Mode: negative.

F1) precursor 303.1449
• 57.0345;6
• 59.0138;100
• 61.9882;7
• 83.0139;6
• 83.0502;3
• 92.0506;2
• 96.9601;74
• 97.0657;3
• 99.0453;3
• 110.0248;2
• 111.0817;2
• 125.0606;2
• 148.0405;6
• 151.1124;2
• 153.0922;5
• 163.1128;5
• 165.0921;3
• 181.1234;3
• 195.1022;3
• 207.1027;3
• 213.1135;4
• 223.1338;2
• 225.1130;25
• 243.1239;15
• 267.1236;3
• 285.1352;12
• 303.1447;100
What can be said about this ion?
Ion formula C14H23O7-; adduct and structure open. Energy setting: 27.5.
Annotated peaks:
  m/z 57.0345 C3H5O-
  m/z 59.0138 C2H3O2-
  m/z 83.0139 C4H3O2-
  m/z 153.0922 C9H13O2-
  m/z 163.1128 C11H15O-
  m/z 213.1135 C11H17O4- (loss of C3H6O3)
  m/z 225.1130 C12H17O4- (loss of C2H6O3)
  m/z 243.1239 C12H19O5- (loss of C2H4O2)
  m/z 285.1352 C14H21O6- (loss of H2O)
  m/z 303.1447 C14H23O7- precursor

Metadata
Organism listed for the study: Sedum alfredii
Acquired on: Q Exactive
Study: Reference metabolome of Sedum alfredii, several tissues, redundant spectra removed
